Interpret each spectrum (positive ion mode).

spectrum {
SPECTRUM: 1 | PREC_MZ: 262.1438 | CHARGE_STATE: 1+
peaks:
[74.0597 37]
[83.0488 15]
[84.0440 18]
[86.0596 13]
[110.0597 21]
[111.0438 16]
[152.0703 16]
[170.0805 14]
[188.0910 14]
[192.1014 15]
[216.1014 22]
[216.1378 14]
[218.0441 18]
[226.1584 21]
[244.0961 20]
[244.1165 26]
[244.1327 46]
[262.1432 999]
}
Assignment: The ion is C15H20NO3+. Retention time: 1.8 min.
Possible structures for C15H19NO3 [M+H]+ (probability): CC1=C2C3OC(=O)C(C)C3CCC2(C)C=CC1=NO, p=0.19; O=C1CC2C(=CO1)CCN1C(=O)CC3CCCCC321, p=0.05; CC1=C2CC34OC3(C)CC3NC34C(C)CC2OC1=O, p=0.04; none of these, p=0.72
Fragment ions: m/z 262.1432 C15H20NO3+ (precursor); m/z 244.1327 C15H18NO2+ (H2O lost); m/z 216.1378 C14H18NO+ (CH2O2 lost); m/z 216.1014 C13H14NO2+ (C2H6O lost); m/z 192.1014 C11H14NO2+ (C4H6O lost); m/z 170.0805 C8H12NO3+ (C7H8 lost); m/z 152.0703 C8H10NO2+; m/z 111.0438 C6H7O2+; m/z 110.0597 C6H8NO+; m/z 86.0596 C4H8NO+; m/z 84.0440 C4H6NO+; m/z 83.0488 C5H7O+; m/z 74.0597 C3H8NO+

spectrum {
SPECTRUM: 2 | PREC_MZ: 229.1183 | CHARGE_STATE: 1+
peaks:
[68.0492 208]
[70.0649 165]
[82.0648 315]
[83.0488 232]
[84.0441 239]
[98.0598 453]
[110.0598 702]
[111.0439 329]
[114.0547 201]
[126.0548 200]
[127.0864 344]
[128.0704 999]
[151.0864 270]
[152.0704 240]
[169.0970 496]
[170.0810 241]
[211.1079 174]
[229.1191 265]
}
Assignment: The ion is C10H17N2O4+. Retention time: 1.8 min.
Possible structures for C10H18N2O5 [M+H-H2O]+ (probability): CC(=O)NC1C(O)OC(C)C(O)C1NC(C)=O, p=0.07; 2,4-diacetamido-2,4,6-trideoxy-altrose, CC(=O)NC1C(C)OC(O)C(NC(C)=O)C1O, p=0.05; none of these, p=0.88
Fragment ions: m/z 229.1191 C10H17N2O4+ (precursor); m/z 211.1079 C10H15N2O3+ (H2O lost); m/z 170.0810 C8H12NO3+ (C2H5NO lost); m/z 169.0970 C8H13N2O2+ (C2H4O2 lost); m/z 152.0704 C8H10NO2+ (C2H7NO2 lost); m/z 151.0864 C8H11N2O+ (C2H6O3 lost); m/z 128.0704 C6H10NO2+; m/z 127.0864 C6H11N2O+; m/z 126.0548 C6H8NO2+; m/z 114.0547 C5H8NO2+; m/z 111.0439 C6H7O2+; m/z 110.0598 C6H8NO+; m/z 98.0598 C5H8NO+; m/z 84.0441 C4H6NO+; m/z 83.0488 C5H7O+; m/z 82.0648 C5H8N+; m/z 70.0649 C4H8N+; m/z 68.0492 C4H6N+

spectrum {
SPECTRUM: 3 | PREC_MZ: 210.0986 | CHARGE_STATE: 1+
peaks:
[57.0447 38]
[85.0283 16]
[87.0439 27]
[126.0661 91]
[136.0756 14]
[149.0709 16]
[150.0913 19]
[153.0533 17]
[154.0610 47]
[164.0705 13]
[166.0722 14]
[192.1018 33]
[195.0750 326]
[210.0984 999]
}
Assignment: Likely formula C8H11N5O2 ([M+H]+, ion C8H12N5O2+). Retention time: 1.7 min.
Possible structures for C8H11N5O2 [M+H]+ (probability): 8-hydroxy-6-imino-1,3,9-trimethylpurin-2-one, Cn1c(=N)c2nc(O)n(C)c2n(C)c1=O, p=0.08; 2-amino-6-methoxy-7,9-dimethylpurin-8-one, COc1nc(N)nc2c1n(C)c(=O)n2C, p=0.06; 8-Aminocaffeine, Cn1c(=O)c2c(nc(N)n2C)n(C)c1=O, p=0.04; Cn1c(=O)c2c(nc(O)n2C)n(C)c1=N (in silico), p=0.03; none of these, p=0.79
Fragment ions: m/z 210.0984 C8H12N5O2+ (precursor); m/z 195.0750 C7H9N5O2+•; m/z 166.0722 C6H8N5O+ (C2H4O lost); m/z 154.0610 C6H8N3O2+ (C2H4N2 lost); m/z 126.0661 C5H8N3O+ (C3H4N2O lost); m/z 87.0439 C4H7O2+; m/z 85.0283 C4H5O2+; m/z 57.0447 C2H5N2+

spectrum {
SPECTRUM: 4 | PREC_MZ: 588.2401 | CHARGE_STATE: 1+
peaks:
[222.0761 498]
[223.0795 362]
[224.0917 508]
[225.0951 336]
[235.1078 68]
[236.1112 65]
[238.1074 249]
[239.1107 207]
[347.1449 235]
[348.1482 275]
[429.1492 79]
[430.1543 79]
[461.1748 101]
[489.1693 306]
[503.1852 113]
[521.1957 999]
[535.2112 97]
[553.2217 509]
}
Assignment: Not annotated. Retention time: 1.9 min.

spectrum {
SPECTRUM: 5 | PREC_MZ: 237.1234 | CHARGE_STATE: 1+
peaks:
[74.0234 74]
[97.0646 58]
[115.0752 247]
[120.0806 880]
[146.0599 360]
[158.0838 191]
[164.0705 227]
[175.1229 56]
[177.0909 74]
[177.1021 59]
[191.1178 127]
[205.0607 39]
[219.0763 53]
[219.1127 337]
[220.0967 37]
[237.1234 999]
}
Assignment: The ion is C12H17N2O3+. Retention time: 1.9 min.
Fragment ions: m/z 237.1234 C12H17N2O3+ (precursor); m/z 220.0967 C12H14NO3+ (NH3 lost); m/z 219.1127 C12H15N2O2+ (H2O lost); m/z 191.1178 C11H15N2O+ (CH2O2 lost); m/z 177.1021 C10H13N2O+ (C2H4O2 lost); m/z 177.0909 C11H13O2+ (CH4N2O lost); m/z 175.1229 C11H15N2+ (CH2O3 lost); m/z 164.0705 C9H10NO2+ (C3H7NO lost); m/z 158.0838 C10H10N2+•; m/z 146.0599 C9H8NO+ (C3H9NO2 lost); m/z 120.0806 C8H10N+; m/z 115.0752 C6H11O2+; m/z 97.0646 C6H9O+; m/z 74.0234 C2H4NO2+

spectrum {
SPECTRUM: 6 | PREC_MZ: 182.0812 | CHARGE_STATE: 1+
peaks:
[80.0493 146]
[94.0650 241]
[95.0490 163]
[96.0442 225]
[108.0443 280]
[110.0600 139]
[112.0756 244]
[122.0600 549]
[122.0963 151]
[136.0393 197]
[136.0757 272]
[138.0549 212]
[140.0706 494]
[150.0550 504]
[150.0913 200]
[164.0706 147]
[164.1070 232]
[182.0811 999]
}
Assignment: The ion is C9H12NO3+. Retention time: 1.9 min.
Fragment ions: m/z 182.0811 C9H12NO3+ (precursor); m/z 164.0706 C9H10NO2+ (H2O lost); m/z 150.0550 C8H8NO2+ (CH4O lost); m/z 140.0706 C7H10NO2+ (C2H2O lost); m/z 138.0549 C7H8NO2+ (C2H4O lost); m/z 136.0757 C8H10NO+ (CH2O2 lost); m/z 136.0393 C7H6NO2+ (C2H6O lost); m/z 122.0600 C7H8NO+ (C2H4O2 lost); m/z 112.0756 C6H10NO+ (C3H2O2 lost); m/z 110.0600 C6H8NO+ (C3H4O2 lost); m/z 108.0443 C6H6NO+ (C3H6O2 lost); m/z 96.0442 C5H6NO+ (C4H6O2 lost); m/z 95.0490 C6H7O+ (C3H5NO2 lost); m/z 94.0650 C6H8N+ (C3H4O3 lost); m/z 80.0493 C5H6N+

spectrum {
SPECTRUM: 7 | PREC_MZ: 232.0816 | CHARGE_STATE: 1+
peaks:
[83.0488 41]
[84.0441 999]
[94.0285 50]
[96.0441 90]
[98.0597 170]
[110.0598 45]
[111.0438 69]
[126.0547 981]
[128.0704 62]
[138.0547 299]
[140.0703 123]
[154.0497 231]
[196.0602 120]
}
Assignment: The ion is C9H14NO6+. Retention time: 1.7 min.
Fragment ions: m/z 196.0602 C9H10NO4+ (2 H2O lost); m/z 154.0497 C7H8NO3+ (C2H6O3 lost); m/z 140.0703 C7H10NO2+ (C2H4O4 lost); m/z 138.0547 C7H8NO2+ (C2H6O4 lost); m/z 128.0704 C6H10NO2+; m/z 126.0547 C6H8NO2+; m/z 111.0438 C6H7O2+; m/z 110.0598 C6H8NO+; m/z 98.0597 C5H8NO+; m/z 96.0441 C5H6NO+; m/z 94.0285 C5H4NO+; m/z 84.0441 C4H6NO+; m/z 83.0488 C5H7O+

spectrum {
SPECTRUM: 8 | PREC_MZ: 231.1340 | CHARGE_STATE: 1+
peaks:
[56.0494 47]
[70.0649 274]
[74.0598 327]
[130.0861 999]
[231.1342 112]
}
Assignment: Level 3: related to the [M+H]+ ion of H-thr-pro-oh, CC(O)C(N)C(=O)N1CCCC1C(=O)O, with +CH2 (+14.0157 Da). Formula C10H18N2O4, [M+H]+. Probably one more CH2 (methylated form or homolog); the site is not known. The link is tentative. Retention time: 1.6 min.
Fragment ions: m/z 231.1342 C10H19N2O4+ (precursor); m/z 130.0861 C6H12NO2+; m/z 74.0598 C3H8NO+; m/z 70.0649 C4H8N+; m/z 56.0494 C3H6N+

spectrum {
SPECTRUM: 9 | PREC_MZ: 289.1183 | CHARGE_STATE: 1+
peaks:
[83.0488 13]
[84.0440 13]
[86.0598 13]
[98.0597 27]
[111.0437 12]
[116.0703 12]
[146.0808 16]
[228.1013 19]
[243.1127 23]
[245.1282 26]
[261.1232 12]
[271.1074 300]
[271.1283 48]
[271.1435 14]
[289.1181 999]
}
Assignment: The ion is C15H17N2O4+. Retention time: 1.8 min.
Fragment ions: m/z 289.1181 C15H17N2O4+ (precursor); m/z 271.1074 C15H15N2O3+ (H2O lost); m/z 261.1232 C14H17N2O3+ (CO lost); m/z 245.1282 C14H17N2O2+ (CO2 lost); m/z 243.1127 C14H15N2O2+ (CH2O2 lost); m/z 228.1013 C14H14NO2+ (CH3NO2 lost); m/z 146.0808 C6H12NO3+; m/z 116.0703 C5H10NO2+; m/z 111.0437 C6H7O2+; m/z 98.0597 C5H8NO+; m/z 86.0598 C4H8NO+; m/z 84.0440 C4H6NO+; m/z 83.0488 C5H7O+

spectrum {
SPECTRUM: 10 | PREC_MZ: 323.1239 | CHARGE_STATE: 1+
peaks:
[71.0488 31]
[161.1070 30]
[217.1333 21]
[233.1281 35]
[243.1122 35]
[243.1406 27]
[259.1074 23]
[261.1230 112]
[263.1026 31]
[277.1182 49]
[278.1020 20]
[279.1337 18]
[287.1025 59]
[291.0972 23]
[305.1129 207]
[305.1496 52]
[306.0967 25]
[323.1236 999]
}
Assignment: The ion is C15H19N2O6+. Retention time: 1.9 min.
Fragment ions: m/z 323.1236 C15H19N2O6+ (precursor); m/z 306.0967 C15H16NO6+ (NH3 lost); m/z 305.1129 C15H17N2O5+ (H2O lost); m/z 291.0972 C14H15N2O5+ (CH4O lost); m/z 287.1025 C15H15N2O4+ (2 H2O lost); m/z 279.1337 C14H19N2O4+ (CO2 lost); m/z 278.1020 C14H16NO5+ (CH3NO lost); m/z 277.1182 C14H17N2O4+ (CH2O2 lost); m/z 263.1026 C13H15N2O4+ (C2H4O2 lost); m/z 261.1230 C14H17N2O3+ (CH2O3 lost); m/z 259.1074 C14H15N2O3+ (CH2O2 + H2O lost); m/z 243.1122 C14H15N2O2+ (CH4O4 lost); m/z 233.1281 C13H17N2O2+ (C2H2O4 lost); m/z 217.1333 C13H17N2O+; m/z 161.1070 C10H13N2+; m/z 71.0488 C4H7O+

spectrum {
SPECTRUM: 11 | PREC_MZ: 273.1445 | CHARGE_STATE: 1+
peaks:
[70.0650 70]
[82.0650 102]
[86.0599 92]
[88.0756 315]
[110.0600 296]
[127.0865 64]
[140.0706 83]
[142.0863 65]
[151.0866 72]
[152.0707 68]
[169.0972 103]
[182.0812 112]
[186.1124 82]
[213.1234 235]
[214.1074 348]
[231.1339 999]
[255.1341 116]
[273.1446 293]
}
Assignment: The ion is C12H21N2O5+. Retention time: 1.8 min.
Fragment ions: m/z 273.1446 C12H21N2O5+ (precursor); m/z 255.1341 C12H19N2O4+ (H2O lost); m/z 231.1339 C10H19N2O4+ (C2H2O lost); m/z 214.1074 C10H16NO4+ (C2H5NO lost); m/z 213.1234 C10H17N2O3+ (C2H4O2 lost); m/z 186.1124 C9H16NO3+ (C3H5NO2 lost); m/z 182.0812 C9H12NO3+ (C3H9NO2 lost); m/z 169.0972 C8H13N2O2+; m/z 152.0707 C8H10NO2+; m/z 151.0866 C8H11N2O+; m/z 142.0863 C7H12NO2+; m/z 140.0706 C7H10NO2+; m/z 127.0865 C6H11N2O+; m/z 110.0600 C6H8NO+; m/z 88.0756 C4H10NO+; m/z 86.0599 C4H8NO+; m/z 82.0650 C5H8N+; m/z 70.0650 C4H8N+

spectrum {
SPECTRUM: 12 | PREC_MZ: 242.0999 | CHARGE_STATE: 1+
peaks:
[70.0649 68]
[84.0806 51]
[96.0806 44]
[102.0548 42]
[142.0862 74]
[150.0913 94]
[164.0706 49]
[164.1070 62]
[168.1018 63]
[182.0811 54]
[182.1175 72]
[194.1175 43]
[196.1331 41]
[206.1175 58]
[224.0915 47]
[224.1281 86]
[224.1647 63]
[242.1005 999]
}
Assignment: Likely formula C9H17NO5 ([M+Na]+, ion C9H17NNaO5+). This ion alone may not settle the call. Retention time: 1.8 min.
Fragment ions: m/z 242.1005 C9H17NNaO5+ (precursor); m/z 182.0811 C9H12NO3+ (H5NaO2 lost); m/z 168.1018 C9H14NO2+ (H3NaO3 lost); m/z 164.0706 C9H10NO2+ (H7NaO3 lost); m/z 150.0913 C9H12NO+ (H5NaO4 lost); m/z 142.0862 C7H12NO2+; m/z 102.0548 C4H8NO2+; m/z 96.0806 C6H10N+; m/z 84.0806 C5H10N+; m/z 70.0649 C4H8N+

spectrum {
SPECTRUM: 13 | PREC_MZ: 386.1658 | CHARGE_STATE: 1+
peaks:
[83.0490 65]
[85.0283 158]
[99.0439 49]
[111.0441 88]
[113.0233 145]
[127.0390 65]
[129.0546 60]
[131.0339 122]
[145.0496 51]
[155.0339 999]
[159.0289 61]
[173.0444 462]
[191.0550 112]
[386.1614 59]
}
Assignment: Likely formula C14H24O11 ([M+NH4]+, ion C14H28NO11+). Class: Organooxygen compounds. Retention time: 1.8 min.
Fragment ions: m/z 386.1614 C14H28NO11+ (precursor); m/z 191.0550 C7H11O6+; m/z 173.0444 C7H9O5+; m/z 159.0289 C6H7O5+; m/z 155.0339 C7H7O4+; m/z 145.0496 C6H9O4+; m/z 131.0339 C5H7O4+; m/z 129.0546 C6H9O3+; m/z 127.0390 C6H7O3+; m/z 113.0233 C5H5O3+; m/z 111.0441 C6H7O2+; m/z 99.0439 C5H7O2+; m/z 85.0283 C4H5O2+; m/z 83.0490 C5H7O+

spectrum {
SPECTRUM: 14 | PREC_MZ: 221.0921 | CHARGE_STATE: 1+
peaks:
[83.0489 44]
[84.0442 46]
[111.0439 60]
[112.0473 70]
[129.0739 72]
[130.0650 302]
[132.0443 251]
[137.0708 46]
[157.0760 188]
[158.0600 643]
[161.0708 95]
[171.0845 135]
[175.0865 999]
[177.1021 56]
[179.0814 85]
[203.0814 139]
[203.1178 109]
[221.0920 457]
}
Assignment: The ion is C11H13N2O3+. Retention time: 1.9 min.
Fragment ions: m/z 221.0920 C11H13N2O3+ (precursor); m/z 203.0814 C11H11N2O2+ (H2O lost); m/z 179.0814 C9H11N2O2+ (C2H2O lost); m/z 177.1021 C10H13N2O+ (CO2 lost); m/z 175.0865 C10H11N2O+ (CH2O2 lost); m/z 161.0708 C9H9N2O+ (C2H4O2 lost); m/z 158.0600 C10H8NO+ (CH5NO2 lost); m/z 157.0760 C10H9N2+ (CH2O2 + H2O lost); m/z 137.0708 C7H9N2O+ (C4H4O2 lost); m/z 132.0443 C8H6NO+ (C3H7NO2 lost); m/z 130.0650 C9H8N+ (C2H5NO3 lost); m/z 111.0439 C6H7O2+; m/z 84.0442 C4H6NO+; m/z 83.0489 C5H7O+

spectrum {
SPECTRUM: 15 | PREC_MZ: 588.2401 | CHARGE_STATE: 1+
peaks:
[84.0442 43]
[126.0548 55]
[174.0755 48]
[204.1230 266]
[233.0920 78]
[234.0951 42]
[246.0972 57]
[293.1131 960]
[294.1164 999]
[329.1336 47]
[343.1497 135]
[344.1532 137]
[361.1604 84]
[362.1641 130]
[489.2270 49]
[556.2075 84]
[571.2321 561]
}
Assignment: No confident match or formula. Retention time: 1.7 min.

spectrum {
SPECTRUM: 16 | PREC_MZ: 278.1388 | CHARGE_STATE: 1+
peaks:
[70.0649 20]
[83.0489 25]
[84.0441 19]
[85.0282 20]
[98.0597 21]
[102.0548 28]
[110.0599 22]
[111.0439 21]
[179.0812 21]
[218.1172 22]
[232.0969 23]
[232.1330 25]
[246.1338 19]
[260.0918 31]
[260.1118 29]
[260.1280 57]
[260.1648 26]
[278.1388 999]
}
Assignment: The ion is C15H20NO4+. Retention time: 1.7 min.
Fragment ions: m/z 278.1388 C15H20NO4+ (precursor); m/z 260.1280 C15H18NO3+ (H2O lost); m/z 232.1330 C14H18NO2+ (CH2O2 lost); m/z 232.0969 C13H14NO3+ (C2H6O lost); m/z 218.1172 C13H16NO2+ (C2H4O2 lost); m/z 111.0439 C6H7O2+; m/z 110.0599 C6H8NO+; m/z 102.0548 C4H8NO2+; m/z 98.0597 C5H8NO+; m/z 85.0282 C4H5O2+; m/z 84.0441 C4H6NO+; m/z 83.0489 C5H7O+; m/z 70.0649 C4H8N+

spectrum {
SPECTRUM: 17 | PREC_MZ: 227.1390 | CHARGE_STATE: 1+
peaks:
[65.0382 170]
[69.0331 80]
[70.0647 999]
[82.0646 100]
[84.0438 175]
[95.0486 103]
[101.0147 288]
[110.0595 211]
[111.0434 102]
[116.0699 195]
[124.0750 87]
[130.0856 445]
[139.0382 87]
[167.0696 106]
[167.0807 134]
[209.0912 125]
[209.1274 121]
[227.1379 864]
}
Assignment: Likely formula C11H18N2O3 ([M+H]+, ion C11H19N2O3+). Retention time: 1.9 min.
Fragment ions: m/z 227.1379 C11H19N2O3+ (precursor); m/z 209.1274 C11H17N2O2+ (H2O lost); m/z 167.0807 C8H11N2O2+ (C3H8O lost); m/z 167.0696 C9H11O3+ (C2H8N2 lost); m/z 139.0382 C7H7O3+ (C4H12N2 lost); m/z 130.0856 C6H12NO2+ (C5H7NO lost); m/z 124.0750 C7H10NO+; m/z 116.0699 C5H10NO2+; m/z 111.0434 C6H7O2+; m/z 110.0595 C6H8NO+; m/z 95.0486 C6H7O+; m/z 84.0438 C4H6NO+; m/z 82.0646 C5H8N+; m/z 70.0647 C4H8N+; m/z 69.0331 C4H5O+; m/z 65.0382 C5H5+

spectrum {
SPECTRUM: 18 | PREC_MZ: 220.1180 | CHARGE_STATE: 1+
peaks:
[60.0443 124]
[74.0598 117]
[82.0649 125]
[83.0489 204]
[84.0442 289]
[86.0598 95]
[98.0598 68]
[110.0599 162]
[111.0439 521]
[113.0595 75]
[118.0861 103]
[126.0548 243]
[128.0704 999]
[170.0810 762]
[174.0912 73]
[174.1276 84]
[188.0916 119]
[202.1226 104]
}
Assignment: Likely formula C9H17NO5 ([M+H]+, ion C9H18NO5+). Retention time: 1.8 min.
Fragment ions: m/z 188.0916 C8H14NO4+ (CH4O lost); m/z 170.0810 C8H12NO3+ (CH6O2 lost); m/z 128.0704 C6H10NO2+ (C3H8O3 lost); m/z 126.0548 C6H8NO2+ (C3H10O3 lost); m/z 118.0861 C5H12NO2+; m/z 113.0595 C6H9O2+; m/z 111.0439 C6H7O2+; m/z 110.0599 C6H8NO+; m/z 98.0598 C5H8NO+; m/z 86.0598 C4H8NO+; m/z 84.0442 C4H6NO+; m/z 83.0489 C5H7O+; m/z 82.0649 C5H8N+; m/z 74.0598 C3H8NO+; m/z 60.0443 C2H6NO+

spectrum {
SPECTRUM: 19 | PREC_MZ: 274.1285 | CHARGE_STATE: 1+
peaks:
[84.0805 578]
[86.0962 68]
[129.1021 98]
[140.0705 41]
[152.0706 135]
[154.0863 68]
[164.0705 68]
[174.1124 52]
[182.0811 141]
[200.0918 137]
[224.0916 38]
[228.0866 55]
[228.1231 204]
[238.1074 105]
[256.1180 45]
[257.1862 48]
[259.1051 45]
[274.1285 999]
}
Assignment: Likely formula C12H19NO6 ([M+H]+, ion C12H20NO6+). Retention time: 1.9 min.
Possible structures for C12H19NO6 [M+H]+ (probability): Mycosporine-GABA, COC1=C(NCCCC(=O)O)CC(O)(CO)CC1=O, p=0.37; none of these, p=0.63
Fragment ions: m/z 274.1285 C12H20NO6+ (precursor); m/z 256.1180 C12H18NO5+ (H2O lost); m/z 238.1074 C12H16NO4+ (2 H2O lost); m/z 228.1231 C11H18NO4+ (CH2O2 lost); m/z 228.0866 C10H14NO5+ (C2H6O lost); m/z 224.0916 C11H14NO4+ (CH6O2 lost); m/z 200.0918 C9H14NO4+ (C3H6O2 lost); m/z 182.0811 C9H12NO3+ (C3H8O3 lost); m/z 174.1124 C8H16NO3+; m/z 164.0705 C9H10NO2+; m/z 154.0863 C8H12NO2+; m/z 152.0706 C8H10NO2+; m/z 140.0705 C7H10NO2+; m/z 86.0962 C5H12N+; m/z 84.0805 C5H10N+

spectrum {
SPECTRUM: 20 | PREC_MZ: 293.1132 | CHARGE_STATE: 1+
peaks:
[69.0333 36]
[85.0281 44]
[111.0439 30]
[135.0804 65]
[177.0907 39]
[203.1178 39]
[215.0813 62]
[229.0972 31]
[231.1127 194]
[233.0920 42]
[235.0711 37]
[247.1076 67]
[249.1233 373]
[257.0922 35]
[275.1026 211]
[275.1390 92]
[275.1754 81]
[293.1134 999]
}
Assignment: The ion is C14H17N2O5+. Retention time: 1.6 min.
Fragment ions: m/z 293.1134 C14H17N2O5+ (precursor); m/z 275.1026 C14H15N2O4+ (H2O lost); m/z 257.0922 C14H13N2O3+ (2 H2O lost); m/z 249.1233 C13H17N2O3+ (CO2 lost); m/z 247.1076 C13H15N2O3+ (CH2O2 lost); m/z 235.0711 C11H11N2O4+ (C3H6O lost); m/z 233.0920 C12H13N2O3+ (C2H4O2 lost); m/z 231.1127 C13H15N2O2+ (CH2O3 lost); m/z 229.0972 C13H13N2O2+ (CH2O2 + H2O lost); m/z 215.0813 C12H11N2O2+ (C2H6O3 lost); m/z 203.1178 C12H15N2O+ (C2H2O4 lost); m/z 177.0907 C11H13O2+; m/z 135.0804 C9H11O+; m/z 111.0439 C6H7O2+; m/z 85.0281 C4H5O2+; m/z 69.0333 C4H5O+

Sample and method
Instrument: Orbitrap Fusion Lumos
Study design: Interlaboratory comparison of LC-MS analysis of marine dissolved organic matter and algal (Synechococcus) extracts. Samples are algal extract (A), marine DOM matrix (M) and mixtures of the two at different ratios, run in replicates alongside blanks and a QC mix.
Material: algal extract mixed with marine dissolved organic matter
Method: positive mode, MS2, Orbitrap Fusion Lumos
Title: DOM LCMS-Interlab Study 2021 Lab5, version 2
